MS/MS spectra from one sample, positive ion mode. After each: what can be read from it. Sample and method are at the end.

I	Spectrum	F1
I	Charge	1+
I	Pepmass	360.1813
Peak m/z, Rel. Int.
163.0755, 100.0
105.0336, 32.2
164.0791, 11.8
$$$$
Ion formula C20H26NO5+; adduct and structure open. This ion alone may not settle the call. (p = 0.93). Observed at 5.6 min.
Peak assignments: 163.0755 = C10H11O2+ (C10H15NO3 lost); 105.0336 = C7H5O+

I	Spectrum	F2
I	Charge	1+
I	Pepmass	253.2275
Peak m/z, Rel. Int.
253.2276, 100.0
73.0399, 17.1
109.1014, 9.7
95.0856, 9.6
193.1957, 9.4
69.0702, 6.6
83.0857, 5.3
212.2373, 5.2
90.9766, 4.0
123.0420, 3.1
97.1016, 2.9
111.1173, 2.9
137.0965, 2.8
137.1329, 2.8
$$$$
Ion formula C15H29N2O+; adduct and structure open. (p = 0.95). Observed at 4.9 min.
Peak assignments: 253.2276 = precursor; 193.1957 = C14H25+ (CH4N2O lost); 137.1329 = C10H17+ (C5H12N2O lost); 137.0965 = C9H13O+ (C6H16N2 lost); 111.1173 = C8H15+ (C7H14N2O lost); 109.1014 = C8H13+ (C7H16N2O lost); 97.1016 = C7H13+ (C8H16N2O lost); 95.0856 = C7H11+ (C8H18N2O lost); 83.0857 = C6H11+ (C9H18N2O lost); 73.0399 = C2H5N2O+ (C13H24 lost); 69.0702 = C5H9+ (C10H20N2O lost)

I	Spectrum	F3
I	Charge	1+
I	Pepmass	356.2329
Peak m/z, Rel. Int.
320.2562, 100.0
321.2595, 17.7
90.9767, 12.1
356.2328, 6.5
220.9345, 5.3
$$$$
No annotation. Observed at 5.5 min.

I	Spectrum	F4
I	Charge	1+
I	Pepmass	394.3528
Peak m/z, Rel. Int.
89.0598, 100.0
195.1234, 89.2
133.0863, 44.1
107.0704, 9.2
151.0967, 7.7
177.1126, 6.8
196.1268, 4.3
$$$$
C21H48NO5+; most likely C21H44O5 as [M+NH4]+. No structure assigned. Class: Organooxygen compounds. (p = 0.98). Observed at 6.3 min.
Possible structures for C21H44O5 [M+NH4]+ (probability): 2-[2-[2-(2-tridecoxyethoxy)ethoxy]ethoxy]ethanol, CCCCCCCCCCCCCOCCOCCOCCOCCO (0.13); 2-[2-[2-(2-tridecan-7-yloxyethoxy)ethoxy]ethoxy]ethanol, CCCCCCC(CCCCCC)OCCOCCOCCOCCO (0.06); CCCCCCCCCCCC(C)OCCOCCOCCOCCO (in silico) (0.04); not listed (0.77)
Peak assignments: 195.1234 = C8H19O5+ (C13H29N lost); 151.0967 = C6H15O4+; 107.0704 = C4H11O3+

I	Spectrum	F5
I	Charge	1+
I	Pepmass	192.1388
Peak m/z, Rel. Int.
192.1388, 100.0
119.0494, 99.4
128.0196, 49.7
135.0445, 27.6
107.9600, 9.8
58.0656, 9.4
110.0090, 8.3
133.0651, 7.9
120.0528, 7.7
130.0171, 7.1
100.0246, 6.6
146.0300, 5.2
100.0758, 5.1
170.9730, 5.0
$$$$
Ion formula C12H18NO+; adduct and structure open. Class: Benzene and substituted derivatives. (p = 1.00). Observed at 4.0 min.
Peak assignments: 192.1388 = precursor; 133.0651 = C9H9O+ (C3H9N lost); 119.0494 = C8H7O+ (C4H11N lost); 100.0758 = C5H10NO+ (C7H8 lost); 58.0656 = C3H8N+ (C9H10O lost)

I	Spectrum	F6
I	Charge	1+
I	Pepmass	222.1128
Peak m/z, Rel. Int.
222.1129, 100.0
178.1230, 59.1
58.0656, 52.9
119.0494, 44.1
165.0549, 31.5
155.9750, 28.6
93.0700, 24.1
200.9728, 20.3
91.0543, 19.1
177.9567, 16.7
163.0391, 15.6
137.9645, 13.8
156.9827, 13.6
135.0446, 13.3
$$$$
Ion formula C12H16NO3+; adduct and structure open. (p = 1.00). Observed at 0.3 min.
Peak assignments: 222.1129 = precursor; 178.1230 = C11H16NO+ (CO2 lost); 165.0549 = C9H9O3+ (C3H7N lost); 163.0391 = C9H7O3+ (C3H9N lost); 135.0446 = C8H7O2+ (C4H9NO lost); 119.0494 = C8H7O+ (C4H9NO2 lost); 93.0700 = C7H9+ (C5H7NO3 lost); 91.0543 = C7H7+ (C5H9NO3 lost); 58.0656 = C3H8N+ (C9H8O3 lost)

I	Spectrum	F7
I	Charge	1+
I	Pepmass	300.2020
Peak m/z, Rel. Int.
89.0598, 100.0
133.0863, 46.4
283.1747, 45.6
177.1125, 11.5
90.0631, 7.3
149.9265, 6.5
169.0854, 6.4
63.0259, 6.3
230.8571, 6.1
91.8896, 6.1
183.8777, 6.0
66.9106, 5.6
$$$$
[M+NH4]+ of C12H26O7: Hexaethylene glycol, OCCOCCOCCOCCOCCOCCO. (p = 0.92). Observed at 1.8 min.
Possible structures for C12H26O7 [M+NH4]+ (probability): Hexaethylene glycol, OCCOCCOCCOCCOCCOCCO (0.92); not listed (0.08)
Peak assignments: 283.1747 = C12H27O7+ (NH3 lost); 169.0854 = C9H13O3+ (C3H17NO4 lost); 133.0863 = C6H13O3+ (C6H17NO4 lost); 89.0598 = C4H9O2+

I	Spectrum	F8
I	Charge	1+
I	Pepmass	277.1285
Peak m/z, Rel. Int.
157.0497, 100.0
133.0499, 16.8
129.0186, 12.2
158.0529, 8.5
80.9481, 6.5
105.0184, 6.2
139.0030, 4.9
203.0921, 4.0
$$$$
Putatively Triethyl citrate (C12H20O7, [M+H]+): C(=O)(CC(O)(CC(=O)OCC)C(=O)OCC)OCC. Class: Organic acids and derivatives / Carboxylic acids and derivatives. Observed at 3.6 min.
Peak assignments: 203.0921 = C9H15O5+ (C3H6O2 lost); 157.0497 = C7H9O4+ (C5H12O3 lost); 133.0499 = C5H9O4+ (C7H12O3 lost); 129.0186 = C5H5O4+ (C7H16O3 lost); 105.0184 = C3H5O4+ (C9H16O3 lost)

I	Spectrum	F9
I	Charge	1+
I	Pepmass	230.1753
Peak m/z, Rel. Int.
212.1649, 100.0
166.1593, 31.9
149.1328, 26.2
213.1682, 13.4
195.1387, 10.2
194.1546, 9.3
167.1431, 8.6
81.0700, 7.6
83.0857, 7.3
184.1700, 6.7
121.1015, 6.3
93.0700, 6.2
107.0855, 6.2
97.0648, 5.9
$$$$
C12H24NO3+; most likely C12H23NO3 as [M+H]+. No structure assigned. Class: Fatty Acyls. (p = 0.96). Observed at 3.5 min.
Possible structures for C12H23NO3 [M+H]+ (probability): 12-amino-12-oxododecanoic acid, NC(=O)CCCCCCCCCCC(=O)O (in silico) (0.21); not listed (0.79)
Peak assignments: 212.1649 = C12H22NO2+ (H2O lost); 195.1387 = C12H19O2+ (H2O + NH3 lost); 194.1546 = C12H20NO+ (2 H2O lost); 184.1700 = C11H22NO+ (CH2O2 lost); 167.1431 = C11H19O+ (CH5NO2 lost); 166.1593 = C11H20N+ (CH2O2 + H2O lost); 149.1328 = C11H17+ (CH7NO3 lost); 121.1015 = C9H13+ (C3H11NO3 lost); 107.0855 = C8H11+ (C4H13NO3 lost); 97.0648 = C6H9O+ (C6H15NO2 lost); 93.0700 = C7H9+ (C5H15NO3 lost); 83.0857 = C6H11+ (C6H13NO3 lost); 81.0700 = C6H9+ (C6H15NO3 lost)

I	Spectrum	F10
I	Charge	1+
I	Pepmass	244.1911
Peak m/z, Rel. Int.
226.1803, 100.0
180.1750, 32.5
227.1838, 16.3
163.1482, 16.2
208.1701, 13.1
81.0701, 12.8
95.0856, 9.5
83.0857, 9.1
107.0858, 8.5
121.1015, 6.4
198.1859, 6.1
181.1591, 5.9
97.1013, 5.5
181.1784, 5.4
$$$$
C13H26NO3+; most likely C13H25NO3 as [M+H]+. No structure assigned. Class: Fatty Acyls. (p = 0.98). Observed at 3.8 min.
Possible structures for C13H25NO3 [M+H]+ (probability): 13-amino-13-oxotridecanoic acid, NC(=O)CCCCCCCCCCCC(=O)O (in silico) (0.21); not listed (0.79)
Peak assignments: 226.1803 = C13H24NO2+ (H2O lost); 208.1701 = C13H22NO+ (2 H2O lost); 198.1859 = C12H24NO+ (CH2O2 lost); 181.1591 = C12H21O+ (CH5NO2 lost); 180.1750 = C12H22N+ (CH2O2 + H2O lost); 163.1482 = C12H19+ (CH7NO3 lost); 121.1015 = C9H13+ (C4H13NO3 lost); 107.0858 = C8H11+ (C5H15NO3 lost); 97.1013 = C7H13+ (C6H13NO3 lost); 95.0856 = C7H11+ (C6H15NO3 lost); 83.0857 = C6H11+ (C7H15NO3 lost); 81.0701 = C6H9+ (C7H17NO3 lost)

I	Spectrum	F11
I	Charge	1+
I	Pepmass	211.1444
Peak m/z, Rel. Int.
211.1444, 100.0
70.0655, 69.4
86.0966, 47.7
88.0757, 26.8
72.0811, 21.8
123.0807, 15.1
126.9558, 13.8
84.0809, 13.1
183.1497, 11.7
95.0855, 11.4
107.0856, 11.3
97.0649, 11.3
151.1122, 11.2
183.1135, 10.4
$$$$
C11H19N2O2+; most likely C11H18N2O2 as [M+H]+. No structure assigned. (p = 1.00). Observed at 0.3 min.
Possible structures for C11H18N2O2 [M+H]+ (probability): Cyclo(proline-leucine), CC(C)CC1NC(=O)C2CCCN2C1=O (0.23); not listed (0.77)
Peak assignments: 211.1444 = precursor; 183.1497 = C10H19N2O+ (CO lost); 183.1135 = C9H15N2O2+ (C2H4 lost); 151.1122 = C10H15O+ (CH4N2O lost); 123.0807 = C8H11O+ (C3H8N2O lost); 107.0856 = C8H11+ (C3H8N2O2 lost); 97.0649 = C6H9O+ (C5H10N2O lost); 95.0855 = C7H11+ (C4H8N2O2 lost); 88.0757 = C4H10NO+ (C7H9NO lost); 86.0966 = C5H12N+ (C6H7NO2 lost); 84.0809 = C5H10N+ (C6H9NO2 lost); 72.0811 = C4H10N+ (C7H9NO2 lost); 70.0655 = C4H8N+ (C7H11NO2 lost)

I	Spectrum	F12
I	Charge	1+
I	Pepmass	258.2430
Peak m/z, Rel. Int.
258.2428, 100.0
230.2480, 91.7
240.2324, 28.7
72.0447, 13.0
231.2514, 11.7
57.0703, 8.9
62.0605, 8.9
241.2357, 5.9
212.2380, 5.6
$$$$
C15H32NO2+; most likely C15H31NO2 as [M+H]+. No structure assigned. (p = 0.92). Observed at 5.4 min.
Possible structures for C15H31NO2 [M+H]+ (probability): CCCCCCCCCCCCN(C=O)CCO (in silico) (0.20); not listed (0.80)
Peak assignments: 258.2428 = precursor; 240.2324 = C15H30NO+ (H2O lost); 230.2480 = C14H32NO+ (CO lost); 212.2380 = C14H30N+ (CH2O2 lost); 72.0447 = C3H6NO+ (C12H26O lost); 62.0605 = C2H8NO+ (C13H24O lost); 57.0703 = C4H9+

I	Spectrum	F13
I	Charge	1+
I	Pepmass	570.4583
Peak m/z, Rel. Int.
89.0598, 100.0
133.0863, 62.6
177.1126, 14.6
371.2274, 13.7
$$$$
C29H64NO9+; most likely C29H60O9 as [M+NH4]+. No structure assigned. (p = 0.96). Observed at 6.2 min.
Possible structures for C29H60O9 [M+NH4]+ (probability): CCCCCCCCCCCC(C)OCCOCCOCCOCCOCCOCCOCCOCCO (0.26); CCCCCCCCCCCCCOCCOCCOCCOCCOCCOCCOCCOCCO (0.14); CCCCCCCCCCC(CC)OCCOCCOCCOCCOCCOCCOCCOCCO (in silico) (0.04); CCCCCCC(CCCCCC)OCCOCCOCCOCCOCCOCCOCCOCCO (in silico) (0.03); not listed (0.53)
Peak assignments: 371.2274 = C16H35O9+ (C13H29N lost); 177.1126 = C8H17O4+; 133.0863 = C6H13O3+; 89.0598 = C4H9O2+

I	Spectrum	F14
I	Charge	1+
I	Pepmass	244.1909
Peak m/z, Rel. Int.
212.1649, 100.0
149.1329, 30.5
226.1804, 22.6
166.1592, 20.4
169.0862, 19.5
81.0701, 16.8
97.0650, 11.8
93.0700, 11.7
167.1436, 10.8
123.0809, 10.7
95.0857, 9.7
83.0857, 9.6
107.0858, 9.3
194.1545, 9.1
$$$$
C13H26NO3+; most likely C13H25NO3 as [M+H]+. No structure assigned. Class: Fatty Acyls. (p = 0.94). Observed at 4.1 min.
Peak assignments: 226.1804 = C13H24NO2+ (H2O lost); 212.1649 = C12H22NO2+ (CH4O lost); 194.1545 = C12H20NO+ (CH6O2 lost); 167.1436 = C11H19O+ (C2H7NO2 lost); 166.1592 = C11H20N+ (C2H6O3 lost); 149.1329 = C11H17+ (C2H9NO3 lost); 123.0809 = C8H11O+ (C5H15NO2 lost); 107.0858 = C8H11+ (C5H15NO3 lost); 97.0650 = C6H9O+ (C7H17NO2 lost); 95.0857 = C7H11+ (C6H15NO3 lost); 93.0700 = C7H9+ (C6H17NO3 lost); 83.0857 = C6H11+ (C7H15NO3 lost); 81.0701 = C6H9+ (C7H17NO3 lost)

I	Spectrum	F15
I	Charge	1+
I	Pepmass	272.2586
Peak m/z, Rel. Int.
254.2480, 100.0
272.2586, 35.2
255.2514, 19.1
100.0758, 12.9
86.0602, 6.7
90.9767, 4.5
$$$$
C16H34NO2+; most likely C16H33NO2 as [M+H]+. No structure assigned. (p = 0.81). Observed at 4.4 min.
Possible structures for C16H33NO2 [M+H]+ (probability): CCCCCCCCCCCCN1CCOC(O)C1 (in silico) (0.11); not listed (0.89)
Peak assignments: 272.2586 = precursor; 254.2480 = C16H32NO+ (H2O lost); 100.0758 = C5H10NO+ (C11H24O lost); 86.0602 = C4H8NO+ (C12H26O lost)

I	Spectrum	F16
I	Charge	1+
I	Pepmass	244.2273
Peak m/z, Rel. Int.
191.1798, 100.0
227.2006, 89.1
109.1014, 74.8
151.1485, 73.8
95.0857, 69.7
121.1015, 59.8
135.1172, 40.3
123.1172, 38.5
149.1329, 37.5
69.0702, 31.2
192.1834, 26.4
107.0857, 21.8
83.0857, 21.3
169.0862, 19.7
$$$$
Ion formula C14H30NO2+; adduct and structure open. (p = 1.00). Observed at 4.8 min.
Peak assignments: 227.2006 = C14H27O2+ (NH3 lost); 191.1798 = C14H23+ (2 H2O + NH3 lost); 151.1485 = C11H19+ (C3H11NO2 lost); 149.1329 = C11H17+ (C3H13NO2 lost); 123.1172 = C9H15+ (C5H15NO2 lost); 121.1015 = C9H13+ (C5H17NO2 lost); 109.1014 = C8H13+ (C6H17NO2 lost); 107.0857 = C8H11+ (C6H19NO2 lost); 95.0857 = C7H11+ (C7H19NO2 lost); 83.0857 = C6H11+ (C8H19NO2 lost); 69.0702 = C5H9+ (C9H21NO2 lost)

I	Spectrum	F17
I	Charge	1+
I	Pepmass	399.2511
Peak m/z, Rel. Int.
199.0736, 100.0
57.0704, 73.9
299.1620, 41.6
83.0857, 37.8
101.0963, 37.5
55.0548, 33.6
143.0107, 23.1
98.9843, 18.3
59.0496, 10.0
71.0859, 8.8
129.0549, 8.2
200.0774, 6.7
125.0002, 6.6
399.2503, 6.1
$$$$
[M+H]+ of C18H39O7P: Tri(butoxyethyl)phosphate, CCCCOCCOP(=O)(OCCOCCCC)OCCOCCCC. (p = 0.96). Observed at 5.6 min.
Possible structures for C18H39O7P [M+H]+ (probability): Tri(butoxyethyl)phosphate, CCCCOCCOP(=O)(OCCOCCCC)OCCOCCCC (0.96); not listed (0.04)
Peak assignments: 399.2503 = precursor; 299.1620 = C12H28O6P+ (C6H12O lost); 199.0736 = C6H16O5P+; 143.0107 = C2H8O5P+; 129.0549 = C6H9O3+; 125.0002 = C2H6O4P+; 101.0963 = C6H13O+; 98.9843 = H4O4P+; 83.0857 = C6H11+; 71.0859 = C5H11+; 59.0496 = C3H7O+; 57.0704 = C4H9+; 55.0548 = C4H7+

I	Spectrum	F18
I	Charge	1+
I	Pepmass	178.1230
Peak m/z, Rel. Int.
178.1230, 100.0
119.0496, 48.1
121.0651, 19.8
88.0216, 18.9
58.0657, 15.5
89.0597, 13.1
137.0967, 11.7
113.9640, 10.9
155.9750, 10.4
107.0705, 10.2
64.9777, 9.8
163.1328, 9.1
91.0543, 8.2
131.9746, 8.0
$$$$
C11H16NO+; most likely C11H15NO as [M+H]+. No structure assigned. (p = 0.95). Observed at 4.6 min.
Peak assignments: 178.1230 = precursor; 137.0967 = C9H13O+ (C2H3N lost); 121.0651 = C8H9O+ (C3H7N lost); 119.0496 = C8H7O+ (C3H9N lost); 91.0543 = C7H7+ (C4H9NO lost); 58.0657 = C3H8N+ (C8H8O lost)

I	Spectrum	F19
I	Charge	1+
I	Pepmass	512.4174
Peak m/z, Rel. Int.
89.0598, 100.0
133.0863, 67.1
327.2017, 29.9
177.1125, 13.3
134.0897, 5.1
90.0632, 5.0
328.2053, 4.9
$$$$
C26H58NO8+; most likely C26H54O8 as [M+NH4]+. No structure assigned. Class: Organooxygen compounds. (p = 0.96). Observed at 5.9 min.
Possible structures for C26H54O8 [M+NH4]+ (probability): Dodecylheptaglycol, CCCCCCCCCCCCOCCOCCOCCOCCOCCOCCOCCO (0.30); CCCCCCCCCCC(C)OCCOCCOCCOCCOCCOCCOCCO (in silico) (0.05); not listed (0.65)
Peak assignments: 327.2017 = C14H31O8+ (C12H27N lost); 177.1125 = C8H17O4+; 133.0863 = C6H13O3+; 89.0598 = C4H9O2+

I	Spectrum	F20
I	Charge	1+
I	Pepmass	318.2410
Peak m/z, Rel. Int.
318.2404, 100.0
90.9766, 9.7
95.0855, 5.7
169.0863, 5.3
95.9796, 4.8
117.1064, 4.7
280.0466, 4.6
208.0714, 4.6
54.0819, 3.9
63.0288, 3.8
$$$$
Unassigned. Observed at 4.8 min.

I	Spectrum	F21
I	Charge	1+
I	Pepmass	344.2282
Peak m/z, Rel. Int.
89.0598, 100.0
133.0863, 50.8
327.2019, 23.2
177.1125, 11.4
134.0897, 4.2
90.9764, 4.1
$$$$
[M+NH4]+ of C14H30O8: heptaethylene glycol, OCCOCCOCCOCCOCCOCCOCCO. Class: Organooxygen compounds. (p = 0.95). Observed at 2.2 min.
Possible structures for C14H30O8 [M+NH4]+ (probability): heptaethylene glycol, OCCOCCOCCOCCOCCOCCOCCO (0.95); not listed (0.05)
Peak assignments: 327.2019 = C14H31O8+ (NH3 lost); 177.1125 = C8H17O4+ (C6H17NO4 lost); 133.0863 = C6H13O3+; 89.0598 = C4H9O2+

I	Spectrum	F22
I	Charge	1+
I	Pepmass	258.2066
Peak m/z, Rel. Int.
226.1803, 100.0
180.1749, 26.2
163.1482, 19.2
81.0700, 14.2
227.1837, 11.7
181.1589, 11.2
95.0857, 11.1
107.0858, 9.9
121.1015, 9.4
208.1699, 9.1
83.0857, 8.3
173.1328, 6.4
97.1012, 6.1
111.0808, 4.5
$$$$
Ion formula C14H28NO3+; adduct and structure open. Class: Fatty Acyls. (p = 1.00). Observed at 4.4 min.
Peak assignments: 226.1803 = C13H24NO2+ (CH4O lost); 208.1699 = C13H22NO+ (CH6O2 lost); 181.1589 = C12H21O+ (C2H7NO2 lost); 180.1749 = C12H22N+ (C2H6O3 lost); 173.1328 = C13H17+ (CH11NO3 lost); 163.1482 = C12H19+ (C2H9NO3 lost); 121.1015 = C9H13+ (C5H15NO3 lost); 111.0808 = C7H11O+ (C7H17NO2 lost); 107.0858 = C8H11+ (C6H17NO3 lost); 97.1012 = C7H13+ (C7H15NO3 lost); 95.0857 = C7H11+ (C7H17NO3 lost); 83.0857 = C6H11+ (C8H17NO3 lost); 81.0700 = C6H9+ (C8H19NO3 lost)

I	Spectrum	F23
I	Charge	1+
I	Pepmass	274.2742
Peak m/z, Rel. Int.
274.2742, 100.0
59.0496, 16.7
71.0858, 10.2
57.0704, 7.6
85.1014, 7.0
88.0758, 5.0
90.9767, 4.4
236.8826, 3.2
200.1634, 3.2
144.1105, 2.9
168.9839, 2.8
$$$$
Ion formula C16H36NO2+; adduct and structure open. (p = 1.00). Observed at 6.1 min.
Peak assignments: 274.2742 = precursor; 88.0758 = C4H10NO+ (C12H26O lost); 85.1014 = C6H13+ (C10H23NO2 lost); 71.0858 = C5H11+; 59.0496 = C3H7O+; 57.0704 = C4H9+

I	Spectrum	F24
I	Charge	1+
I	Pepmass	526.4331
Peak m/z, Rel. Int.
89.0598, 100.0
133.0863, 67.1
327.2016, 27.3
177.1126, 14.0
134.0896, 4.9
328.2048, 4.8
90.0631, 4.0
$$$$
C27H60NO8+; most likely C27H56O8 as [M+NH4]+. No structure assigned. Class: Organooxygen compounds. (p = 0.99). Observed at 6.2 min.
Possible structures for C27H56O8 [M+NH4]+ (probability): CCCCCCCCCCCCCOCCOCCOCCOCCOCCOCCOCCO (0.19); CCCCCCCCCCCC(C)OCCOCCOCCOCCOCCOCCOCCO (in silico) (0.10); not listed (0.71)
Peak assignments: 327.2016 = C14H31O8+ (C13H29N lost)

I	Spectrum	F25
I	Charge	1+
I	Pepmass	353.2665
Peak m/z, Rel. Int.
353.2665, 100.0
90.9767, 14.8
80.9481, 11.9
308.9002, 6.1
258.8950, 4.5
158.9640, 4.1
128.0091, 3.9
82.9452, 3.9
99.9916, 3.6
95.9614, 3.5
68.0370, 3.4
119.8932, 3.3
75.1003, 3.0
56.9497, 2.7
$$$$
Unassigned. Observed at 5.9 min.

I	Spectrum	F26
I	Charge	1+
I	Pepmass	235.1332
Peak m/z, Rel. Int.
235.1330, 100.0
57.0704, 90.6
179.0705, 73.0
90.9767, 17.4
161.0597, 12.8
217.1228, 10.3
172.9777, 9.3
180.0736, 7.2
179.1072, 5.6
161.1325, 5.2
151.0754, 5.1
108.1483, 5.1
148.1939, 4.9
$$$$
Ion formula C14H19O3+; adduct and structure open. (p = 1.00). Observed at 4.6 min.
Peak assignments: 235.1330 = precursor; 217.1228 = C14H17O2+ (H2O lost); 179.1072 = C11H15O2+ (C3H4O lost); 179.0705 = C10H11O3+ (C4H8 lost); 161.1325 = C12H17+ (C2H2O3 lost); 161.0597 = C10H9O2+ (C4H10O lost); 151.0754 = C9H11O2+ (C5H8O lost); 57.0704 = C4H9+ (C10H10O3 lost)

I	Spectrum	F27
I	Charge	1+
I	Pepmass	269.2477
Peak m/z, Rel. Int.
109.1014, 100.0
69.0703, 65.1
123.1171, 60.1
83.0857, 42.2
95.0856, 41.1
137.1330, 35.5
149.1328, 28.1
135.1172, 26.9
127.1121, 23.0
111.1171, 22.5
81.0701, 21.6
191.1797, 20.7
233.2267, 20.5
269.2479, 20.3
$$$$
C17H33O2+; most likely C17H32O2 as [M+H]+. No structure assigned. (p = 0.86). Observed at 5.7 min.
Possible structures for C17H32O2 [M+H]+ (probability): CC(O)CC1C(C)(O)CCC2C(C)(C)CCCC21C (0.16); not listed (0.84)
Peak assignments: 269.2479 = precursor; 233.2267 = C17H29+ (2 H2O lost); 191.1797 = C14H23+ (C3H10O2 lost); 137.1330 = C10H17+ (C7H16O2 lost); 135.1172 = C10H15+ (C7H18O2 lost); 127.1121 = C8H15O+ (C9H18O lost); 123.1171 = C9H15+ (C8H18O2 lost); 111.1171 = C8H15+ (C9H18O2 lost); 109.1014 = C8H13+ (C9H20O2 lost); 95.0856 = C7H11+ (C10H22O2 lost); 83.0857 = C6H11+ (C11H22O2 lost); 81.0701 = C6H9+ (C11H24O2 lost); 69.0703 = C5H9+

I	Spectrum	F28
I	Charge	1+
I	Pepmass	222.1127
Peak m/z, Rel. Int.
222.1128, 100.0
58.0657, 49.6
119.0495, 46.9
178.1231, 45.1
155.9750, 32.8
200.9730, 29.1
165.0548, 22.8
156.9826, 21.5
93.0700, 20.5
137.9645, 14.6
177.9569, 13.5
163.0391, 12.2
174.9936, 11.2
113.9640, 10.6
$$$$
Ion formula C12H16NO3+; adduct and structure open. (p = 1.00). Observed at 1.7 min.
Peak assignments: 222.1128 = precursor; 178.1231 = C11H16NO+ (CO2 lost); 165.0548 = C9H9O3+ (C3H7N lost); 163.0391 = C9H7O3+ (C3H9N lost); 119.0495 = C8H7O+ (C4H9NO2 lost); 93.0700 = C7H9+ (C5H7NO3 lost); 58.0657 = C3H8N+ (C9H8O3 lost)

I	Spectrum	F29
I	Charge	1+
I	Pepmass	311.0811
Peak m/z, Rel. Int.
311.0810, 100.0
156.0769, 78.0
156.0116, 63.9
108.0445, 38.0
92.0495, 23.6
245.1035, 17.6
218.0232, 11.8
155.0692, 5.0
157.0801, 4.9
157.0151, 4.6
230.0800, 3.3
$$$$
C12H14N4O4S, seen as [M+H]+. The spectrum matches Sulfadimethoxine, COc1cc(NS(=O)(=O)c2ccc(N)cc2)nc(OC)n1 (MSI level 2). The isomer Sulfadoxine (COc1ncnc(NS(=O)(=O)c2ccc(N)cc2)c1OC) fits about as well. Compound class: Benzene and substituted derivatives. Observed at 3.3 min.
Peak assignments: 311.0810 = precursor; 245.1035 = C12H13N4O2+ (H2O2S lost); 218.0232 = C6H8N3O4S+ (C6H7N lost); 156.0769 = C6H10N3O2+ (C6H5NO2S lost); 156.0116 = C6H6NO2S+ (C6H9N3O2 lost); 108.0445 = C6H6NO+; 92.0495 = C6H6N+

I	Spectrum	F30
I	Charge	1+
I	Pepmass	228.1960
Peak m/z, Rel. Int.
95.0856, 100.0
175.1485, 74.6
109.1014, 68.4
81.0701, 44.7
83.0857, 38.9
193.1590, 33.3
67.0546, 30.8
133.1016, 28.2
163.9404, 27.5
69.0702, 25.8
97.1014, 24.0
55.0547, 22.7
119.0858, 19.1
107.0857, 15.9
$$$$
Ion formula C13H26NO2+; adduct and structure open. Class: Fatty Acyls. (p = 1.00). Observed at 4.0 min.
Peak assignments: 193.1590 = C13H21O+ (H2O + NH3 lost); 175.1485 = C13H19+ (2 H2O + NH3 lost); 133.1016 = C10H13+ (C3H13NO2 lost); 119.0858 = C9H11+ (C4H15NO2 lost); 109.1014 = C8H13+ (C5H13NO2 lost); 107.0857 = C8H11+ (C5H15NO2 lost); 97.1014 = C7H13+ (C6H13NO2 lost); 95.0856 = C7H11+ (C6H15NO2 lost); 83.0857 = C6H11+ (C7H15NO2 lost); 81.0701 = C6H9+ (C7H17NO2 lost); 69.0702 = C5H9+ (C8H17NO2 lost); 67.0546 = C5H7+ (C8H19NO2 lost); 55.0547 = C4H7+ (C9H19NO2 lost)

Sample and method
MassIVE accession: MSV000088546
